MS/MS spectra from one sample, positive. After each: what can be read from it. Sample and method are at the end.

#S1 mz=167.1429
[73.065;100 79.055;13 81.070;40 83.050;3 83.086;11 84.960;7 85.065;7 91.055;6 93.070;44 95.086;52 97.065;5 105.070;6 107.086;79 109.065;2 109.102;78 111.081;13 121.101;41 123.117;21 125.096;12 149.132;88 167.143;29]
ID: Ion formula C11H19O+; adduct and structure open. It comes off at 9.6 min.
Peak assignments: 73.065 C4H9O+ | 79.055 C6H7+ | 81.070 C6H9+ | 83.086 C6H11+ | 85.065 C5H9O+ | 91.055 C7H7+ | 93.070 C7H9+ | 95.086 C7H11+ | 97.065 C6H9O+ | 105.070 C8H9+ | 107.086 C8H11+ | 109.102 C8H13+ | 111.081 C7H11O+ | 121.101 C9H13+ | 123.117 C9H15+ | 125.096 C8H13O+ | 149.132 C11H17+ | 167.143 C11H19O+ (precursor)

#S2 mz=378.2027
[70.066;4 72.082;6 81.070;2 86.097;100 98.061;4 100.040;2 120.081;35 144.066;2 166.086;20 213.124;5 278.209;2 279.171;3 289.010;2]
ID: Ion C19H28N3O5+, likely [M+H]+ of C19H27N3O5; structure open. It comes off at 9.8 min.
Peak assignments: 70.066 C4H8N+ | 72.082 C4H10N+ | 86.097 C5H12N+ | 120.081 C8H10N+ | 166.086 C9H12NO2+ | 213.124 C10H17N2O3+

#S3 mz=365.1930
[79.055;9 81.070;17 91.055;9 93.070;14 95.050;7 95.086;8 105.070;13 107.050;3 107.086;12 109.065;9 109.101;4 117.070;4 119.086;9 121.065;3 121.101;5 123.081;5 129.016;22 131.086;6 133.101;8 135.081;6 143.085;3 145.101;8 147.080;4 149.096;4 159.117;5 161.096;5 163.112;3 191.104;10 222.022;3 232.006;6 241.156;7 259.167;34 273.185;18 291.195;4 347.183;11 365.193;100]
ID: Ion C18H30NaO6+, likely [M+Na]+ of C18H30O6; structure open. Likely class: Prenol lipids. It comes off at 9.7 min.
Peak assignments: 79.055 C6H7+ | 81.070 C6H9+ | 91.055 C7H7+ | 93.070 C7H9+ | 95.050 C6H7O+ | 95.086 C7H11+ | 105.070 C8H9+ | 107.050 C7H7O+ | 107.086 C8H11+ | 109.065 C7H9O+ | 109.101 C8H13+ | 117.070 C9H9+ | 119.086 C9H11+ | 121.065 C8H9O+ | 121.101 C9H13+ | 123.081 C8H11O+ | 129.016 C3H6NaO4+ | 131.086 C10H11+ | 133.101 C10H13+ | 135.081 C9H11O+ | 143.085 C11H11+ | 145.101 C11H13+ | 147.080 C10H11O+ | 149.096 C10H13O+ | 159.117 C12H15+ | 161.096 C11H13O+ | 163.112 C11H15O+ | 191.104 C10H16NaO2+ | 241.156 C15H22NaO+ | 259.167 C15H24NaO2+ | 273.185 C18H25O2+ | 347.183 C18H28NaO5+ | 365.193 C18H30NaO6+ (precursor)

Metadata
Species: Streptomyces clavuligerus
Instrument: Q Exactive
Sample: extract: methanol; genotype: nocE overexpression
Project: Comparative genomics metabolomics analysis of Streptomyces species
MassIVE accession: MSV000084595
